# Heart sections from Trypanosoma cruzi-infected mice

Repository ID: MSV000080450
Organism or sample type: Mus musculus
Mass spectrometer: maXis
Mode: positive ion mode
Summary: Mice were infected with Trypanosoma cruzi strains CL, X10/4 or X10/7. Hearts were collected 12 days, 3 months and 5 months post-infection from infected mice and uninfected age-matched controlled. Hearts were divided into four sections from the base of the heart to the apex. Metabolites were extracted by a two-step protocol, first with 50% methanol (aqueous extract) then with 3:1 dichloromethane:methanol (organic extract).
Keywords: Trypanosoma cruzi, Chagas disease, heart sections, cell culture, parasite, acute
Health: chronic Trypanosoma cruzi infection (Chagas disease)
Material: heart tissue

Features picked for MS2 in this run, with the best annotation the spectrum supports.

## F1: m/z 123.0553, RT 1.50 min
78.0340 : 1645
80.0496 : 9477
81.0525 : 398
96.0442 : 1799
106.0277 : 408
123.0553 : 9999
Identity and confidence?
C6H6N2O, seen as [M+H]+; assigned to Nicotinamide, NC(=O)c1cccnc1. Likely class: Pyridines and derivatives. Confidence 0.91.
Fragment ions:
  78.0340 C5H4N+ (loss of CH3NO)
  80.0496 C5H6N+ (loss of HNCO)
  96.0442 C5H6NO+ (loss of HCN)
  106.0277 C6H4NO+ (loss of NH3)
  123.0553 precursor
Structure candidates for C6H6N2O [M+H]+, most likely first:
  Nicotinamide, NC(=O)c1cccnc1 (0.91)
  other (0.09)

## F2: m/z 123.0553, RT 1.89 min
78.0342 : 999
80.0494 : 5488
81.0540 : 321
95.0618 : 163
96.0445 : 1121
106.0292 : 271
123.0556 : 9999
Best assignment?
C6H6N2O, seen as [M+H]+; assigned to Nicotinamide, NC(=O)c1cccnc1. Likely class: Pyridines and derivatives. Confidence 0.91.
Fragment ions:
  78.0342 C5H4N+ (loss of CH3NO)
  80.0494 C5H6N+ (loss of HNCO)
  96.0445 C5H6NO+ (loss of HCN)
  106.0292 C6H4NO+ (loss of NH3)
  123.0556 precursor
Structure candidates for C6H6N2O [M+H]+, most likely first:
  Nicotinamide, NC(=O)c1cccnc1 (0.91)
  other (0.09)

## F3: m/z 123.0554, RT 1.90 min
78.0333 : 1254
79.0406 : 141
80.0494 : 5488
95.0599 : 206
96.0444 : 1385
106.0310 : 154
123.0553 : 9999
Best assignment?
C6H6N2O, seen as [M+H]+; assigned to Nicotinamide, NC(=O)c1cccnc1. Likely class: Pyridines and derivatives. Confidence 0.90.
Fragment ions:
  78.0333 C5H4N+ (loss of CH3NO)
  80.0494 C5H6N+ (loss of HNCO)
  96.0444 C5H6NO+ (loss of HCN)
  123.0553 precursor
Structure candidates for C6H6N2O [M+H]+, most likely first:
  Nicotinamide, NC(=O)c1cccnc1 (0.90)
  other (0.10)

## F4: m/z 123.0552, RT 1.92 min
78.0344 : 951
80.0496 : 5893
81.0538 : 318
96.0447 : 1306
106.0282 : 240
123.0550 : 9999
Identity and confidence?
C6H6N2O, seen as [M+H]+; assigned to Nicotinamide, NC(=O)c1cccnc1. Likely class: Pyridines and derivatives. Confidence 0.90.
Fragment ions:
  78.0344 C5H4N+ (loss of CH3NO)
  80.0496 C5H6N+ (loss of HNCO)
  96.0447 C5H6NO+ (loss of HCN)
  106.0282 C6H4NO+ (loss of NH3)
  123.0550 precursor
Structure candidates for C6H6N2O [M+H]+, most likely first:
  Nicotinamide, NC(=O)c1cccnc1 (0.90)
  other (0.10)

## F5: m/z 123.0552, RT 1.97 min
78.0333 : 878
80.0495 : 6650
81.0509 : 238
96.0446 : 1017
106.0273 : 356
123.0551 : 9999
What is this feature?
C6H6N2O, seen as [M+H]+; assigned to Nicotinamide, NC(=O)c1cccnc1. Likely class: Pyridines and derivatives. Confidence 0.91.
Fragment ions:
  78.0333 C5H4N+ (loss of CH3NO)
  80.0495 C5H6N+ (loss of HNCO)
  96.0446 C5H6NO+ (loss of HCN)
  123.0551 precursor
Structure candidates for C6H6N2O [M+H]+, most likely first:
  Nicotinamide, NC(=O)c1cccnc1 (0.91)
  other (0.09)

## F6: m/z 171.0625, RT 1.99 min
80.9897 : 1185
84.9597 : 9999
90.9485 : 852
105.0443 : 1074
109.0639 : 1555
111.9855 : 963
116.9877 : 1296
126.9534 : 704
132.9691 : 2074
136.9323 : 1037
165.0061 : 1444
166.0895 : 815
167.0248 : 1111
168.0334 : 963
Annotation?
No annotation.

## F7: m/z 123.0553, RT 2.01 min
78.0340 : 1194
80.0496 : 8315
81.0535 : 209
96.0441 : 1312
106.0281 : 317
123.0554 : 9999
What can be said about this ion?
C6H6N2O, seen as [M+H]+; assigned to Nicotinamide, NC(=O)c1cccnc1. Likely class: Pyridines and derivatives. Confidence 0.91.
Fragment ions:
  78.0340 C5H4N+ (loss of CH3NO)
  80.0496 C5H6N+ (loss of HNCO)
  96.0441 C5H6NO+ (loss of HCN)
  123.0554 precursor
Structure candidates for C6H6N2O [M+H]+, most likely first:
  Nicotinamide, NC(=O)c1cccnc1 (0.91)
  other (0.09)

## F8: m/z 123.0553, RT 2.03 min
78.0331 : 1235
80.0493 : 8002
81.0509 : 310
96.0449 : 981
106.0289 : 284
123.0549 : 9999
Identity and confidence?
C6H6N2O, seen as [M+H]+; assigned to Nicotinamide, NC(=O)c1cccnc1. Likely class: Pyridines and derivatives. Confidence 0.91.
Fragment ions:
  78.0331 C5H4N+ (loss of CH3NO)
  80.0493 C5H6N+ (loss of HNCO)
  96.0449 C5H6NO+ (loss of HCN)
  123.0549 precursor
Structure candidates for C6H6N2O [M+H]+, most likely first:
  Nicotinamide, NC(=O)c1cccnc1 (0.91)
  other (0.09)
